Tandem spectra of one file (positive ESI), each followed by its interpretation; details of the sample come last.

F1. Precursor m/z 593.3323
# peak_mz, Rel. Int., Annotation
83.021, 4, 
124.076, 14, C7H10NO+
136.073, 5, 
164.076, 6, 
173.113, 4, 
179.095, 9, 
180.102, 91, C10H14NO2+
181.104, 11, 
182.103, 5, C6H16NO5+
199.894, 4, 
237.072, 5, 
301.161, 4, 
303.169, 100, C17H23N2O3+
304.178, 19, C17H24N2O3+•
305.179, 8, 
343.166, 64, C19H23N2O4+
344.170, 32, C14H24N4O6+•
345.179, 7, 
431.158, 6, 
447.256, 4, 
449.261, 6, 
468.212, 6, C25H30N3O6+
468.253, 14, C31H34NO3+
471.275, 6, 
529.926, 4, 
555.280, 7, 
591.312, 30, 
593.333, 24, precursor
ID: Likely formula C33H44N4O6 ([M+H]+, ion C33H45N4O6+). Class: Tetrapyrroles and derivatives. Retention 4.6 min.
Candidates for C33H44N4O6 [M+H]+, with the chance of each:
47% Urobilinogen, CCC1=C(C)C(Cc2[nH]c(Cc3[nH]c(CC4NC(=O)C(C)=C4CC)c(C)c3CCC(=O)O)c(CCC(=O)O)c2C)NC1=O
14% CCC1=C(C)C(Cc2[nH]c(Cc3[nH]c(CC4NC(=O)C(CC)=C4C)c(C)c3CCC(=O)O)c(CCC(=O)O)c2C)NC1=O
39% something else

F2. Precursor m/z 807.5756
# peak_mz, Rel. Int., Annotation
357.280, 8, 
415.281, 100, C24H40NaO4+
416.286, 28, 
433.291, 24, C24H42NaO5+
434.295, 8, 
608.424, 9, 
608.925, 11, 
609.425, 4, 
807.574, 13, precursor
ID: Ion formula C48H80NaO8+; adduct and structure open. Retention 5.3 min.

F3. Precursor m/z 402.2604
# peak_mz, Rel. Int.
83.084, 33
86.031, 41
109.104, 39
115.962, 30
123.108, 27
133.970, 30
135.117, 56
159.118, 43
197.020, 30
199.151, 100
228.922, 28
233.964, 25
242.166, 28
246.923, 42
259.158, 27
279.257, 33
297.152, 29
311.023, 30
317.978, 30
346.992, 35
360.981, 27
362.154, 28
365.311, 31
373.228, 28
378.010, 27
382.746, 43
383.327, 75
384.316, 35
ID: Unassigned. Retention 5.4 min.

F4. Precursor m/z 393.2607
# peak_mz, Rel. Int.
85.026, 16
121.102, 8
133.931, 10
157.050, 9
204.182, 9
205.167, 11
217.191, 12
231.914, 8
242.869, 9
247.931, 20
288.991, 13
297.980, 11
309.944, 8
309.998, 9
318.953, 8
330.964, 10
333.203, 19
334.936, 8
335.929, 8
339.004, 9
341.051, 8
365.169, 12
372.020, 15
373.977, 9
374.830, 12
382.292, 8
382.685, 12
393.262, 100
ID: Unknown. Retention 5.4 min.

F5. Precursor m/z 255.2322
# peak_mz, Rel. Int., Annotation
81.070, 35, C6H9+
83.085, 44, C6H11+
85.100, 29, 
95.085, 24, C7H11+
97.065, 21, C6H9O+
97.100, 47, C7H13+
99.117, 12, C7H15+
107.084, 13, C8H11+
111.080, 19, C7H11O+
111.115, 19, 
121.103, 30, 
123.117, 14, C9H15+
125.095, 23, 
125.135, 15, 
135.116, 46, C10H15+
139.112, 47, C9H15O+
143.108, 13, 
149.133, 46, 
153.129, 29, 
157.118, 13, 
163.148, 23, 
167.141, 33, 
171.138, 12, C10H19O2+ (C6H12 lost)
177.165, 13, 
219.211, 100, C16H27+ (2 H2O lost)
237.221, 93, C16H29O+ (H2O lost)
238.224, 18, 
255.232, 26, precursor
ID: Ion formula C16H31O2+; adduct and structure open. Retention 5.7 min.

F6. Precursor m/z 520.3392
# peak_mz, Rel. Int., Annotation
104.107, 18, C5H14NO+
124.999, 4, C2H6O4P+
184.074, 53, C5H15NO4P+
185.077, 3, 
502.331, 4, 
520.340, 100, precursor
ID: LPC 18:2, C26H50NO7P, [M+H]+; lysophosphatidylcholine by its class-specific fragments. Retention 5.9 min.

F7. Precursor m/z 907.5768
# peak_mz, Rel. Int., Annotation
282.284, 10, 
313.273, 64, C19H37O3+
314.277, 22, 
393.233, 9, 
454.292, 100, C21H45NO7P+
455.297, 18, 
456.302, 5, 
ID: Ion formula C42H89N2O14P2+; adduct and structure open. Class: Glycerophospholipids. Retention 5.9 min.

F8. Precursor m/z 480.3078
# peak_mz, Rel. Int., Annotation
83.085, 5, C6H11+
216.065, 8, 
308.291, 13, 
337.278, 7, 
339.290, 100, C21H39O3+
340.296, 20, 
419.254, 7, C21H40O6P+ (C2H7NO lost)
462.298, 18, C23H45NO6P+ (H2O lost)
463.304, 8, 
478.293, 10, 
480.307, 66, precursor
ID: Fragments are those of a lysophosphatidylethanolamine. Mass fits LPE 18:1, C23H46NO7P, as [M+H]+. Double-bond position and branching are not determined. Retention 6.0 min.

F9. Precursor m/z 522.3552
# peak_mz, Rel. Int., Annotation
95.085, 6, C7H11+
104.106, 36, C5H14NO+
105.112, 6, 
124.999, 5, C2H6O4P+
166.065, 6, C12H8N+
184.074, 100, C5H15NO4P+
258.105, 5, 
309.177, 5, 
311.108, 5, 
329.977, 5, 
334.073, 5, 
341.304, 12, C21H41O3+
401.655, 4, 
430.986, 5, 
441.316, 5, 
459.246, 5, 
460.240, 7, 
460.394, 5, 
470.860, 5, 
477.244, 5, 
491.237, 5, 
493.678, 5, 
504.312, 5, 
519.329, 19, 
520.281, 5, 
520.336, 22, 
520.431, 4, 
522.352, 46, precursor
ID: Lipid: LPC 18:1 (C26H52NO7P, [M+H]+). Double-bond position and branching are not determined. Retention 6.2 min.

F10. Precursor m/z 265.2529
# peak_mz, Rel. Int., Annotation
79.054, 2, C6H7+
81.069, 7, C6H9+
83.085, 11, C6H11+
85.064, 2, C5H9O+
93.071, 3, C7H9+
95.086, 13, C7H11+
97.064, 3, C6H9O+
97.100, 7, 
107.085, 4, C8H11+
109.101, 9, C8H13+
111.080, 2, C7H11O+
111.115, 7, 
113.097, 2, C7H13O+
121.101, 8, C9H13+
123.116, 5, 
125.132, 2, C9H17+
135.116, 10, C10H15+
137.132, 2, C10H17+
149.132, 9, C11H17+
151.148, 4, C11H19+
163.146, 5, 
165.164, 2, C12H21+
177.164, 3, C13H21+ (C5H12O lost)
191.180, 2, C14H23+ (C4H10O lost)
247.242, 37, C18H31+ (H2O lost)
248.246, 7, 
265.253, 100, precursor
ID: Ion formula C18H33O+; adduct and structure open. Class: Fatty Acyls. Retention 6.3 min.

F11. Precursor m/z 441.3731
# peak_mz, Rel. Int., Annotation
95.083, 10, 
109.102, 9, C8H13+
121.099, 10, 
133.101, 10, C10H13+
135.117, 14, C10H15+
159.116, 13, C12H15+
161.133, 22, C12H17+
163.147, 15, C12H19+
175.147, 12, C13H19+
177.165, 9, 
189.164, 13, C14H21+
193.159, 12, C13H21O+
201.162, 10, 
203.179, 28, C15H23+
207.170, 15, 
215.181, 14, 
217.194, 14, 
219.162, 10, 
221.189, 22, C15H25O+
227.182, 9, 
229.197, 9, 
233.190, 14, C16H25O+
247.211, 10, 
383.327, 10, 
405.353, 8, 
423.362, 51, C30H47O+ (H2O lost)
424.368, 13, C30H48O+•
441.375, 100, precursor
ID: Ion formula C30H49O2+; adduct and structure open. Class: Prenol lipids. Retention 6.5 min.

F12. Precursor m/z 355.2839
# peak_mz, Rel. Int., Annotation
81.069, 15, C6H9+
83.084, 5, C6H11+
95.085, 21, C7H11+
109.100, 17, 
119.084, 4, 
121.101, 15, C9H13+
123.117, 9, C9H15+
133.100, 7, 
135.115, 5, 
137.133, 10, 
147.120, 5, 
149.132, 7, C11H17+
151.112, 4, C10H15O+
151.147, 8, C11H19+
155.144, 5, 
163.148, 8, C12H19+
165.163, 12, C12H21+
175.148, 7, C13H19+
179.181, 7, 
245.227, 62, 
246.230, 16, 
263.237, 100, C18H31O+ (C3H8O3 lost)
264.243, 21, 
337.272, 58, C21H37O3+ (H2O lost)
338.282, 7, 
355.282, 34, precursor
ID: MG 18:2, C21H38O4, [M+H]+ (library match). Compound class: monoacylglycerol. Retention 6.6 min.

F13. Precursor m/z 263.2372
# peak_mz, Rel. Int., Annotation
81.069, 15, C6H9+
83.086, 2, 
93.069, 3, C7H9+
95.085, 15, C7H11+
97.066, 2, 
107.084, 5, 
109.100, 12, C8H13+
113.096, 3, C7H13O+
119.086, 2, C9H11+
121.100, 2, C9H13+
123.117, 10, C9H15+
127.111, 3, C8H15O+
133.103, 6, 
135.116, 4, C10H15+
137.133, 5, C10H17+
141.128, 3, C9H17O+
147.115, 4, 
149.132, 3, C11H17+
151.148, 4, C11H19+
155.142, 2, 
161.130, 6, 
163.148, 3, C12H19+
165.160, 4, 
175.148, 3, C13H19+ (C5H12O lost)
179.181, 3, 
245.227, 31, C18H29+ (H2O lost)
246.229, 6, 
263.237, 100, precursor
ID: Ion formula C18H31O+; adduct and structure open. Retention 6.7 min.

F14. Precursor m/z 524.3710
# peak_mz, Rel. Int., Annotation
86.095, 7, 
104.107, 22, C5H14NO+
106.109, 3, 
125.000, 13, C2H6O4P+
184.073, 75, C5H15NO4P+
341.304, 14, C21H41O3+
354.302, 4, 
506.367, 9, 
507.352, 3, 
522.351, 3, 
524.370, 100, precursor
ID: LPC 18:0, C26H54NO7P, [M+H]+; lysophosphatidylcholine by its class-specific fragments. Retention 7.0 min.

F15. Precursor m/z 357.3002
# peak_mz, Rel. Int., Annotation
81.069, 6, C6H9+
83.085, 7, C6H11+
95.085, 9, C7H11+
97.100, 6, C7H13+
107.085, 4, C8H11+
109.101, 6, C8H13+
121.101, 12, C9H13+
123.117, 5, C9H15+
135.117, 13, C10H15+
149.132, 7, C11H17+
165.164, 5, C12H21+
247.242, 31, C18H31+
248.245, 6, 
265.253, 100, C18H33O+ (C3H8O3 lost)
266.256, 19, 
283.264, 7, 
339.290, 50, C21H39O3+ (H2O lost)
340.291, 10, 
357.300, 10, precursor
ID: MG 18:1, C21H40O4, [M+H]+ (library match). (monoacylglycerol). Retention 7.2 min.

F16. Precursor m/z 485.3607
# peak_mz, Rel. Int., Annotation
75.064, 4, 
90.973, 4, 
97.101, 3, C7H13+
154.091, 3, 
155.008, 4, 
162.112, 5, 
254.197, 4, 
287.143, 4, 
299.242, 4, 
305.848, 7, 
310.314, 3, 
313.243, 8, 
313.273, 67, C19H37O3+
314.145, 5, 
314.281, 15, 
325.173, 4, 
341.296, 5, 
342.296, 5, 
345.235, 3, 
358.242, 3, 
388.292, 5, 
420.261, 4, 
449.271, 5, 
449.545, 4, 
450.261, 6, 
456.208, 4, 
479.276, 4, 
485.361, 100, precursor
ID: Ion formula C29H50NaO4+; adduct and structure open. Another ion of the same compound would help confirm this. Retention 7.3 min.

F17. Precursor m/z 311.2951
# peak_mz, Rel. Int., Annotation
81.069, 14, C6H9+
83.085, 22, C6H11+
85.100, 8, 
95.085, 16, C7H11+
97.064, 9, C6H9O+
97.101, 26, C7H13+
107.085, 8, C8H11+
109.101, 13, C8H13+
111.080, 10, C7H11O+
111.116, 20, C8H15+
121.101, 25, C9H13+
123.116, 10, C9H15+
125.096, 8, C8H13O+
125.132, 9, C9H17+
135.116, 26, C10H15+
139.113, 8, 
143.106, 7, C8H15O2+
149.132, 24, C11H17+
151.148, 7, C11H19+
153.128, 8, 
163.148, 15, C12H19+
177.164, 11, 
191.180, 7, 
247.243, 96, C18H31+ (C2H8O2 lost)
248.246, 18, 
265.253, 98, C18H33O+ (C2H6O lost)
266.257, 21, 
311.295, 100, precursor
ID: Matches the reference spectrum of FA 18:1 ethyl ester: C20H38O2, ion [M+H]+. Double-bond position and branching are not determined. Compound class: fatty acid ester. Retention 7.5 min.

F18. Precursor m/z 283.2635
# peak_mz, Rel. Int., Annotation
81.069, 14, C6H9+
83.085, 18, C6H11+
85.101, 40, C6H13+
97.101, 29, C7H13+
99.116, 11, C7H15+
107.085, 13, C8H11+
111.081, 14, C7H11O+
111.118, 21, 
115.076, 13, 
121.099, 23, 
125.097, 29, C8H13O+
135.116, 32, C10H15+
139.111, 32, C9H15O+
149.132, 30, C11H17+
153.127, 27, C10H17O+
157.122, 18, C9H17O2+
163.147, 33, 
167.142, 24, 
177.165, 19, 
181.157, 22, 
191.180, 19, 
195.174, 16, C13H23O+ (C5H12O lost)
209.191, 23, C14H25O+ (C4H10O lost)
247.241, 73, C18H31+ (2 H2O lost)
248.246, 18, 
265.252, 100, C18H33O+ (H2O lost)
266.260, 29, 
283.265, 22, precursor
ID: Ion formula C18H35O2+; adduct and structure open. Retention 7.6 min.

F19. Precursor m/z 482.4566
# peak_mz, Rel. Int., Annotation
81.036, 7, 
105.053, 6, 
119.083, 7, 
137.136, 8, 
184.890, 6, 
196.213, 6, 
208.211, 6, 
211.205, 6, C14H27O+
224.234, 6, 
236.238, 46, 
237.236, 7, 
252.268, 19, C17H34N+
264.182, 6, 
264.204, 7, 
264.269, 100, C18H34N+
265.270, 15, 
266.263, 7, 
282.279, 6, C18H36NO+
285.295, 6, 
313.275, 7, 
363.076, 7, 
441.297, 29, 
442.290, 8, 
446.435, 21, C30H56NO+ (2 H2O lost)
464.403, 14, 
464.449, 72, 
465.448, 16, 
479.969, 6, 
ID: Lipid: Cer 30:1;O2 (C30H59NO3, [M+H]+). Retention 8.7 min.

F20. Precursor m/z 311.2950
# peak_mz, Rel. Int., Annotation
81.069, 18, C6H9+
83.086, 43, C6H11+
85.100, 10, 
95.085, 14, C7H11+
97.065, 16, C6H9O+
97.101, 22, C7H13+
109.100, 14, C8H13+
111.080, 9, C7H11O+
111.116, 11, C8H15+
121.101, 32, C9H13+
123.116, 10, C9H15+
125.097, 17, 
125.133, 14, 
129.091, 8, C7H13O2+
135.117, 34, C10H15+
139.112, 19, C9H15O+
143.139, 9, 
149.133, 20, 
153.128, 12, C10H17O+
165.163, 9, C12H21+
167.145, 15, 
177.160, 9, 
191.178, 13, 
247.242, 100, C18H31+ (C2H8O2 lost)
248.248, 24, 
265.253, 81, 
266.259, 16, 
311.295, 98, precursor
ID: Likely formula C20H38O2 ([M+H]+, ion C20H39O2+). Class: Fatty Acyls. Retention 8.7 min.

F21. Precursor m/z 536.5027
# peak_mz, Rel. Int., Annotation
90.978, 5, 
97.102, 4, 
119.084, 8, C9H11+
133.102, 5, C10H13+
157.102, 14, C12H13+
169.100, 4, C13H13+
171.115, 5, 
173.130, 7, 
175.147, 5, C13H19+
211.153, 5, 
250.249, 10, 
251.257, 5, 
256.264, 5, 
262.253, 92, C18H32N+
263.260, 25, 
265.277, 4, 
280.263, 13, C18H34NO+
293.226, 5, 
399.302, 4, 
444.376, 39, 
445.380, 22, 
500.484, 13, 
501.493, 7, 
518.492, 100, C34H64NO2+ (H2O lost)
519.495, 38, 
520.502, 8, 
ID: Likely formula C34H65NO3 ([M+H]+, ion C34H66NO3+). Class: Sphingolipids. Retention 9.3 min.

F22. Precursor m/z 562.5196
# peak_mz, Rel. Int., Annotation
79.045, 8, 
147.127, 8, 
158.968, 12, 
184.889, 13, 
200.952, 12, 
207.122, 8, 
226.952, 31, 
231.053, 7, 
253.239, 8, 
262.249, 51, 
263.249, 9, 
264.267, 100, C18H34N+
265.270, 19, 
281.297, 9, 
281.700, 10, 
282.280, 15, C18H36NO+
283.284, 9, 
446.725, 8, 
526.511, 14, 
527.510, 11, 
544.510, 89, 
545.511, 50, 
559.361, 9, 
559.514, 25, 
559.576, 10, 
560.373, 9, 
560.419, 11, 
560.514, 26, 
ID: [M+H]+ of Cer 18:1;O2/18:2, C36H67NO3 (rule-based lipid annotation). Retention 9.4 min.

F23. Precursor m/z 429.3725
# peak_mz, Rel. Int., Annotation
90.975, 3, 
121.064, 3, C8H9O+
135.122, 2, 
137.097, 2, C9H13O+
149.094, 4, 
163.111, 8, C11H15O+
164.081, 4, 
165.092, 47, C10H13O2+
166.094, 7, 
177.088, 7, 
189.129, 4, 
191.107, 8, C12H15O2+
201.125, 3, 
219.138, 4, C14H19O2+
226.954, 3, 
233.151, 4, 
247.163, 4, 
289.211, 2, 
294.325, 2, 
427.298, 3, 
429.372, 100, precursor
ID: Ion formula C29H49O2+; adduct and structure open. Retention 9.5 min.

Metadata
Sample origin: Homo sapiens
Instrument: impact
Clinical group: healthy
Time: day 24
Extract: ethanol-water (9:1)
Material: feces
Method: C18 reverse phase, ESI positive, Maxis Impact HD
Title: Malawi Legume Study
